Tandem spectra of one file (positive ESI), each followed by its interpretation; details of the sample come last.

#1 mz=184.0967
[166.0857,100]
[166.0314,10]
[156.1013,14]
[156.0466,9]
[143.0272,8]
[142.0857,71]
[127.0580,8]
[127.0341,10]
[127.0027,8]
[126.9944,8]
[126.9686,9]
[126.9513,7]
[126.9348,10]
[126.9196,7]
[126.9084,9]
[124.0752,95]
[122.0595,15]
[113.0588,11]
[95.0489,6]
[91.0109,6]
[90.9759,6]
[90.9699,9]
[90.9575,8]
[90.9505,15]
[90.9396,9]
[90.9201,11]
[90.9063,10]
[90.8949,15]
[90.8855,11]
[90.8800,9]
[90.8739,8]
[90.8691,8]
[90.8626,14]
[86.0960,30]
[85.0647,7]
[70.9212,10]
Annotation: Composition C9H14NO3+; not identified further. Estimated probability 0.99. RT = 160 s.
Peaks:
  166.0857 = C9H12NO2+ loss of H2O
  156.1013 = C8H14NO2+ loss of CO
  142.0857 = C7H12NO2+ loss of C2H2O
  124.0752 = C7H10NO+ loss of C2H4O2
  122.0595 = C7H8NO+ loss of C2H6O2
  113.0588 = C6H9O2+ loss of C3H5NO
  95.0489 = C6H7O+ loss of C3H7NO2
  86.0960 = C5H12N+ loss of C4H2O3
  85.0647 = C5H9O+ loss of C4H5NO2

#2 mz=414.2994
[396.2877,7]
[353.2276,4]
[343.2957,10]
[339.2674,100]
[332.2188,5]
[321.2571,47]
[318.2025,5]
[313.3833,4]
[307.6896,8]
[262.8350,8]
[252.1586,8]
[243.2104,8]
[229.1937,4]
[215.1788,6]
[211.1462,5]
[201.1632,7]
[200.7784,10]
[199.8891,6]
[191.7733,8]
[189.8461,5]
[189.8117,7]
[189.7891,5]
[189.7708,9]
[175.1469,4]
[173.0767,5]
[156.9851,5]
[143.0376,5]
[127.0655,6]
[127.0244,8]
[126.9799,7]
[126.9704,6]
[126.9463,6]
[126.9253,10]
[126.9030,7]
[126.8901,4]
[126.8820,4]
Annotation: Composition C26H40NO3+; not identified further. Estimated probability 0.99. RT = 517 s.
Peaks:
  396.2877 = C26H38NO2+ loss of H2O
  339.2674 = C24H35O+ loss of C2H5NO2
  321.2571 = C24H33+ loss of C2H7NO3
  252.1586 = C14H22NO3+
  243.2104 = C18H27+
  229.1937 = C17H25+
  215.1788 = C16H23+
  201.1632 = C15H21+
  175.1469 = C13H19+

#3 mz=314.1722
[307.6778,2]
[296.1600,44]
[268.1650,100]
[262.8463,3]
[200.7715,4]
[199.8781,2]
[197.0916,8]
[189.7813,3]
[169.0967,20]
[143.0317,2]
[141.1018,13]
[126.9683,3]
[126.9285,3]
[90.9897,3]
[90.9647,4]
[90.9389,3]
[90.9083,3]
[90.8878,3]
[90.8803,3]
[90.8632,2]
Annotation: C14H24N3O5+; most likely C14H23N3O5 as [M+H]+. No structure assigned. Likely class: Carboxylic acids and derivatives. Estimated probability 0.96. RT = 299 s.
Possible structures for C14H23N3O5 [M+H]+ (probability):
  CCC1(CC)NC(=O)N(CC(=O)NC(C(=O)O)C(C)C)C1=O 13%
  other 87%
Peaks:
  296.1600 = C14H22N3O4+ loss of H2O
  268.1650 = C13H22N3O3+ loss of CH2O2
  197.0916 = C9H13N2O3+
  169.0967 = C8H13N2O2+
  141.1018 = C7H13N2O+

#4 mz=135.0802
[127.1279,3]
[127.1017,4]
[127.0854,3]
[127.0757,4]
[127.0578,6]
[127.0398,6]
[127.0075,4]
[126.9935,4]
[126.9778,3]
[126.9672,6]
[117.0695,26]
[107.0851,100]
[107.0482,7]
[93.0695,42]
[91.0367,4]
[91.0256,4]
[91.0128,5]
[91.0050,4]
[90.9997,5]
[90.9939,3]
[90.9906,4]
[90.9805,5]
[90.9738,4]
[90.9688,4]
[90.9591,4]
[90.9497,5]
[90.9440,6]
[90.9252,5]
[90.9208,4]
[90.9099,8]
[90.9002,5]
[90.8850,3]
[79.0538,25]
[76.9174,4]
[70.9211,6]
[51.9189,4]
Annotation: Composition C9H11O+; not identified further. Estimated probability 1.00. RT = 373 s.
Possible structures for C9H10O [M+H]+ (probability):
  Indanol, OC1CCc2ccccc21 10%
  2-Phenylpropanal, CC(C=O)c1ccccc1 7%
  bicyclo[4.2.1]nona-2,4-dien-9-one, O=C1C2C=CC=CC1CC2 3%
  other 80%
Peaks:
  117.0695 = C9H9+ loss of H2O
  107.0851 = C8H11+ loss of CO
  107.0482 = C7H7O+ loss of C2H4
  93.0695 = C7H9+ loss of C2H2O
  79.0538 = C6H7+ loss of C3H4O

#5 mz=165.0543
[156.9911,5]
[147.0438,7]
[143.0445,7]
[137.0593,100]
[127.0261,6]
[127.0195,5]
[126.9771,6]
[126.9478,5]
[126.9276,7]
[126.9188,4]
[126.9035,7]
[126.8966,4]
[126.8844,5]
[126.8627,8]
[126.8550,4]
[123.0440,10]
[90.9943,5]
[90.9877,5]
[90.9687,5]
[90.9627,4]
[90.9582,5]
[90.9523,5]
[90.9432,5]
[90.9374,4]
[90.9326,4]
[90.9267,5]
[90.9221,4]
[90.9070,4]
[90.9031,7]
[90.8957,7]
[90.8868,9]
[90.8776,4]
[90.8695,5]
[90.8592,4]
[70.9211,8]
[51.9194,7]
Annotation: Composition C9H9O3+; not identified further. Estimated probability 1.00. RT = 178 s.
Peaks:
  147.0438 = C9H7O2+ loss of H2O
  137.0593 = C8H9O2+ loss of CO
  123.0440 = C7H7O2+ loss of C2H2O

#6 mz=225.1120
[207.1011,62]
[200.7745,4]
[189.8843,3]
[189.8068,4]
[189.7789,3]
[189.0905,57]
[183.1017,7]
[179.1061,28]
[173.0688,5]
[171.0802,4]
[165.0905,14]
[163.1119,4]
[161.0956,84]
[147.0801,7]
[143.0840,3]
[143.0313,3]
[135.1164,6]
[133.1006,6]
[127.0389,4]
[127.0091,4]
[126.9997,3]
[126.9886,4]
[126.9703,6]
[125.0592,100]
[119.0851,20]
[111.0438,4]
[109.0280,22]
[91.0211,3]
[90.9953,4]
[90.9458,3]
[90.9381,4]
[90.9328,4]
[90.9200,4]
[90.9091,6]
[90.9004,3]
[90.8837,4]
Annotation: C12H17O4+; most likely C12H16O4 as [M+H]+. No structure assigned. Estimated probability 0.89. RT = 320 s.
Peaks:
  207.1011 = C12H15O3+ loss of H2O
  189.0905 = C12H13O2+ loss of 2 H2O
  183.1017 = C10H15O3+ loss of C2H2O
  179.1061 = C11H15O2+ loss of CH2O2
  165.0905 = C10H13O2+ loss of C2H4O2
  163.1119 = C11H15O+ loss of CH2O3
  161.0956 = C11H13O+ loss of CH2O2 + H2O
  147.0801 = C10H11O+ loss of C2H6O3
  135.1164 = C10H15+ loss of C2H2O4
  133.1006 = C10H13+ loss of C2H4O4
  125.0592 = C7H9O2+
  119.0851 = C9H11+
  109.0280 = C6H5O2+

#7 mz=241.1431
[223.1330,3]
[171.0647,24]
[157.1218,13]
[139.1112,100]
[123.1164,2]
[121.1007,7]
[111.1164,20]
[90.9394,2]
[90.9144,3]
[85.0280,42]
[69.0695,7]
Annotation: Composition C13H21O4+; not identified further. Estimated probability 0.98. RT = 423 s.
Peaks:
  171.0647 = C8H11O4+ loss of C5H10
  157.1218 = C9H17O2+ loss of C4H4O2
  139.1112 = C9H15O+
  121.1007 = C9H13+
  111.1164 = C8H15+
  85.0280 = C4H5O2+
  69.0695 = C5H9+

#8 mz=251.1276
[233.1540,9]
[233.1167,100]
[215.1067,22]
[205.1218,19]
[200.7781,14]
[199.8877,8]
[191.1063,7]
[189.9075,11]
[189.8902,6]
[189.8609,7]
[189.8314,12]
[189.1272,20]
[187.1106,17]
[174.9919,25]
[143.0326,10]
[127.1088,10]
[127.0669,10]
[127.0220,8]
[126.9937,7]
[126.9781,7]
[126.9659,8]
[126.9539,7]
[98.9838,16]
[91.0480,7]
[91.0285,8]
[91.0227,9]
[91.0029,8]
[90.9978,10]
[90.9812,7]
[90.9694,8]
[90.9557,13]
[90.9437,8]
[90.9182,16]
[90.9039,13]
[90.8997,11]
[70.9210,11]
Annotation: Composition C14H19O4+; not identified further. Estimated probability 1.00. RT = 475 s.
Peaks:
  233.1167 = C14H17O3+ loss of H2O
  215.1067 = C14H15O2+ loss of 2 H2O
  205.1218 = C13H17O2+ loss of CH2O2
  191.1063 = C12H15O2+ loss of C2H4O2
  189.1272 = C13H17O+ loss of CH2O3
  187.1106 = C13H15O+ loss of CH2O2 + H2O
  91.0029 = C2H3O4+

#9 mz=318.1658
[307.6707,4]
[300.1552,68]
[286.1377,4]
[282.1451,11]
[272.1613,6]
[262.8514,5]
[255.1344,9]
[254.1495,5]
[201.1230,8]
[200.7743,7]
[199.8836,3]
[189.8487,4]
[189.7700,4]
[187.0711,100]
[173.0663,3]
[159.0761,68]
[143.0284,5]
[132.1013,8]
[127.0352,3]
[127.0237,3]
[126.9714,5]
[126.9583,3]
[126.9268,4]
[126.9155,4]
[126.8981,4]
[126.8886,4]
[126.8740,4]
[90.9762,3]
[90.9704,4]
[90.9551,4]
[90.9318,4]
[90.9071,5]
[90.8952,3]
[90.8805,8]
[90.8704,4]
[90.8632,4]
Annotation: C13H24N3O6+; most likely C13H23N3O6 as [M+H]+. No structure assigned. Estimated probability 0.94. RT = 238 s.
Peaks:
  300.1552 = C13H22N3O5+ loss of H2O
  282.1451 = C13H20N3O4+ loss of 2 H2O
  254.1495 = C12H20N3O3+ loss of CH2O2 + H2O
  201.1230 = C9H17N2O3+
  187.0711 = C7H11N2O4+
  159.0761 = C6H11N2O3+
  132.1013 = C6H14NO2+

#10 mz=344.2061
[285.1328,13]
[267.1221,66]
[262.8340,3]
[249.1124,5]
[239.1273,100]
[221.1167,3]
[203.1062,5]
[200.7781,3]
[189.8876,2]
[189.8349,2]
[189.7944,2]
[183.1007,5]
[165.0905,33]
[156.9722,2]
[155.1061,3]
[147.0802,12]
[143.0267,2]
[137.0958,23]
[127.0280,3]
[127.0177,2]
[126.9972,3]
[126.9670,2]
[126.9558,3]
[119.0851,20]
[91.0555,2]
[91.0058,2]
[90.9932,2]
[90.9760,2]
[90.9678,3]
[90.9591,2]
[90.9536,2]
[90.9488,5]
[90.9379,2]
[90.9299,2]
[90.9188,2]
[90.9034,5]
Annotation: Composition C17H30NO6+; not identified further. Estimated probability 0.98. RT = 341 s.
Peaks:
  285.1328 = C14H21O6+ loss of C3H9N
  267.1221 = C14H19O5+ loss of C3H11NO
  249.1124 = C14H17O4+ loss of C3H13NO2
  239.1273 = C13H19O4+
  183.1007 = C10H15O3+
  165.0905 = C10H13O2+
  147.0802 = C10H11O+
  137.0958 = C9H13O+
  119.0851 = C9H11+

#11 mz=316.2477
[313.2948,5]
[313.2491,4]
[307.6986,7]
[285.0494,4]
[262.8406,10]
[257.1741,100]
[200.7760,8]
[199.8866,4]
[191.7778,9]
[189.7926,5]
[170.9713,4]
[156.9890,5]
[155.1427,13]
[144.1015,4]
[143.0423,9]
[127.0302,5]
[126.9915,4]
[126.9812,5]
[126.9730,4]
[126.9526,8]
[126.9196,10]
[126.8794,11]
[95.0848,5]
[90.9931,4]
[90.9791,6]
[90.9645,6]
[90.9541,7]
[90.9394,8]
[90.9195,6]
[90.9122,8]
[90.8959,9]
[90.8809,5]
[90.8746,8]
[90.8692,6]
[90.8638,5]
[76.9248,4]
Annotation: Composition C17H34NO4+; not identified further. Likely class: Fatty Acyls. Estimated probability 1.00. RT = 519 s.
Peaks:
  257.1741 = C14H25O4+ loss of C3H9N
  155.1427 = C10H19O+
  144.1015 = C7H14NO2+
  95.0848 = C7H11+

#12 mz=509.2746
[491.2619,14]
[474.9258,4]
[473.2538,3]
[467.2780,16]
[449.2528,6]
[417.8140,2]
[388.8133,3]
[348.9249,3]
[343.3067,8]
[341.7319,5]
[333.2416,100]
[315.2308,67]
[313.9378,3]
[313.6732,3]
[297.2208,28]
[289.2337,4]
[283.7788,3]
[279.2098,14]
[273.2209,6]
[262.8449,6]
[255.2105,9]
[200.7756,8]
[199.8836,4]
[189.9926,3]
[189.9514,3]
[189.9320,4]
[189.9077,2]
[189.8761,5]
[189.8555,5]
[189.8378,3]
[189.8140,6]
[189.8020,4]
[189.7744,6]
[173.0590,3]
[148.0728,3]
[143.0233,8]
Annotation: Composition C27H41O9+; not identified further. Likely class: Steroids and steroid derivatives. Estimated probability 0.99. RT = 459 s.
Peaks:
  491.2619 = C27H39O8+ loss of H2O
  449.2528 = C25H37O7+ loss of C2H4O2
  333.2416 = C21H33O3+
  315.2308 = C21H31O2+
  297.2208 = C21H29O+
  279.2098 = C21H27+
  273.2209 = C19H29O+
  255.2105 = C19H27+

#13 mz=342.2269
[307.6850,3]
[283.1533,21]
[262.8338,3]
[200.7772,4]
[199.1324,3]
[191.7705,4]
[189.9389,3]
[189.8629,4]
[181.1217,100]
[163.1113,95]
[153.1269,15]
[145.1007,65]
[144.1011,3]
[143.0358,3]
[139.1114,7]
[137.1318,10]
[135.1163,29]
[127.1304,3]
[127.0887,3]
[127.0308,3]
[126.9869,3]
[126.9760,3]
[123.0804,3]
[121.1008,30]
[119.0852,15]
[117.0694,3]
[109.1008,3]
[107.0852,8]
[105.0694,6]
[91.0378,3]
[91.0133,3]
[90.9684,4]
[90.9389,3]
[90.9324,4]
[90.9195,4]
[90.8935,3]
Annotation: Composition C18H32NO5+; not identified further. Estimated probability 1.00. RT = 362 s.
Peaks:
  283.1533 = C15H23O5+ loss of C3H9N
  181.1217 = C11H17O2+
  163.1113 = C11H15O+
  153.1269 = C10H17O+
  145.1007 = C11H13+
  139.1114 = C9H15O+
  137.1318 = C10H17+
  135.1163 = C10H15+
  121.1008 = C9H13+
  119.0852 = C9H11+
  107.0852 = C8H11+
  105.0694 = C8H9+

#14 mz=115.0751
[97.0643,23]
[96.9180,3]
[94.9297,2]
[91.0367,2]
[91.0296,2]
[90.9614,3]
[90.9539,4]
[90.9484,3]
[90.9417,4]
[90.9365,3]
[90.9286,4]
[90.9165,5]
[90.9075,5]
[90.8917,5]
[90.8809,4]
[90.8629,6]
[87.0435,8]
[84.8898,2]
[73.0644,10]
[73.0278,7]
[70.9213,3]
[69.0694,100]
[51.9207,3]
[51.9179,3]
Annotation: Composition C6H11O2+; not identified further. Possibly formed in the source. Estimated probability 0.97. RT = 277 s.
Peaks:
  97.0643 = C6H9O+ loss of H2O
  87.0435 = C4H7O2+ loss of C2H4
  73.0644 = C4H9O+ loss of C2H2O
  73.0278 = C3H5O2+ loss of C3H6
  69.0694 = C5H9+ loss of CH2O2

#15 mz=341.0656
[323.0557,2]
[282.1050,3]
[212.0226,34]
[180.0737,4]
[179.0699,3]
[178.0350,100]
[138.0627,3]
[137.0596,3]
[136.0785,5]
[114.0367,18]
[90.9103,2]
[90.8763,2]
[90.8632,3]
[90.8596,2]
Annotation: C11H21N2O4S3+; most likely C11H20N2O4S3 as [M+H]+. No structure assigned. Likely class: Carboxylic acids and derivatives. Estimated probability 0.97. RT = 285 s.
Possible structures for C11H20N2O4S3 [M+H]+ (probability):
  Thujan-3-ol, CC(=O)NC(CSC(S)=NCCCC[S+](C)[O-])C(=O)O 50%
  other 50%
Peaks:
  212.0226 = C6H14NOS3+
  178.0350 = C6H12NOS2+
  136.0785 = C5H14NOS+
  114.0367 = C5H8NS+

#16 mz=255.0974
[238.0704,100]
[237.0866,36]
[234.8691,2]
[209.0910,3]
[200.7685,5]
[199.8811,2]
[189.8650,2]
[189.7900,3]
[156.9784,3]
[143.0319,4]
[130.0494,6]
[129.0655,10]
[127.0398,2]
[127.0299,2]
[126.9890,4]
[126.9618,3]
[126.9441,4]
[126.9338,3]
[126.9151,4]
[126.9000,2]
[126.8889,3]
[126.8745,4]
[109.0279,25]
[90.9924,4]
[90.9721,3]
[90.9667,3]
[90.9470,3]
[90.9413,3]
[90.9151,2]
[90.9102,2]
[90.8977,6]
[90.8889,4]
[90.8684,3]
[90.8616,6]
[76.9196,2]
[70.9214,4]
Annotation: Composition C11H15N2O5+; not identified further. Likely class: Carboxylic acids and derivatives. Estimated probability 1.00. RT = 182 s.
Peaks:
  238.0704 = C11H12NO5+ loss of NH3
  237.0866 = C11H13N2O4+ loss of H2O
  130.0494 = C5H8NO3+
  129.0655 = C5H9N2O2+
  109.0279 = C6H5O2+

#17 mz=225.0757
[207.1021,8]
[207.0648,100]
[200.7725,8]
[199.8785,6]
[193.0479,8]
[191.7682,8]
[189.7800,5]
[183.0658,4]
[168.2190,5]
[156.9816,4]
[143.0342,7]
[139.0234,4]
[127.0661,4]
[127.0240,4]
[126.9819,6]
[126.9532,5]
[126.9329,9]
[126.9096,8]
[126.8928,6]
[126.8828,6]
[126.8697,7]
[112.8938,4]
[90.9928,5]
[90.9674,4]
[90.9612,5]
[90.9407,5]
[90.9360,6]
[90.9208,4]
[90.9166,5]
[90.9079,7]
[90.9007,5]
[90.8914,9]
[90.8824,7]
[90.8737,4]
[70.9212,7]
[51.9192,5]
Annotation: Composition C11H13O5+; not identified further. Estimated probability 0.94. RT = 273 s.
Peaks:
  207.0648 = C11H11O4+ loss of H2O

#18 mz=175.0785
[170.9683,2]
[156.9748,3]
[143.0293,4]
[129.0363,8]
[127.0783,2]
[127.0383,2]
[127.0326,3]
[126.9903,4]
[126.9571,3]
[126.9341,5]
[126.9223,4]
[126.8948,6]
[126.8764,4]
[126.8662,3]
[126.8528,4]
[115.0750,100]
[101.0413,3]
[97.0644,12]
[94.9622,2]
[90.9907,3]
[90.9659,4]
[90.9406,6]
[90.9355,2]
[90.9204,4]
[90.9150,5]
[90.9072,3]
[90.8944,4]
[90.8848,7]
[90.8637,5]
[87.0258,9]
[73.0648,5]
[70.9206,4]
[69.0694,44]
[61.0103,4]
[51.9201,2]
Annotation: Composition C8H15O2S+; not identified further. Estimated probability 0.99. RT = 276 s.
Peaks:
  129.0363 = C6H9OS+ loss of C2H6O
  115.0750 = C6H11O2+ loss of C2H4S
  97.0644 = C6H9O+ loss of C2H6OS
  87.0258 = C4H7S+ loss of C4H8O2
  73.0648 = C4H9O+
  69.0694 = C5H9+
  61.0103 = C2H5S+

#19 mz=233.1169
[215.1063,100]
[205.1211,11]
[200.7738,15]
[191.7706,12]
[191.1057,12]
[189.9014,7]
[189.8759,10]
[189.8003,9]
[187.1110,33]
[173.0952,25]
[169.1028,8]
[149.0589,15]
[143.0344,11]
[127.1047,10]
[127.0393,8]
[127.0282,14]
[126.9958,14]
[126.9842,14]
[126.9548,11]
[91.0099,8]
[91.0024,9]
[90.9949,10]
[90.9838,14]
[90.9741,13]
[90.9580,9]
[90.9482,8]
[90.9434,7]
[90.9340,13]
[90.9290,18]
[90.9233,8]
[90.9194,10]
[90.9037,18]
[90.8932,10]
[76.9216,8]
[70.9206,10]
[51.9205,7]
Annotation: Composition C14H17O3+; not identified further. Estimated probability 1.00. RT = 474 s.
Possible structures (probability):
  fraxinellone, CC1=C2C(=O)OC(c3ccoc3)C2(C)CCC1 as [M+H]+ 25%
  illioliganone A, C=CCC1=CC2(O)CC(O)C(C)(C)C(C1=O)C2=O as [M+H-H2O]+ 4%
  other 71%
Peaks:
  215.1063 = C14H15O2+ loss of H2O
  205.1211 = C13H17O2+ loss of CO
  191.1057 = C12H15O2+ loss of C2H2O
  187.1110 = C13H15O+ loss of CH2O2
  173.0952 = C12H13O+ loss of C2H4O2
  149.0589 = C9H9O2+ loss of C5H8O
  127.0393 = C6H7O3+

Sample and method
Organism: Homo sapiens
MS platform: LTQ Orbitrap
Run details: time: 48 h; treatment: blueberry (Vaccinium corymbosum) supplement; material: urine; method: positive ionization, DDA, LTQ Orbitrap
Dataset: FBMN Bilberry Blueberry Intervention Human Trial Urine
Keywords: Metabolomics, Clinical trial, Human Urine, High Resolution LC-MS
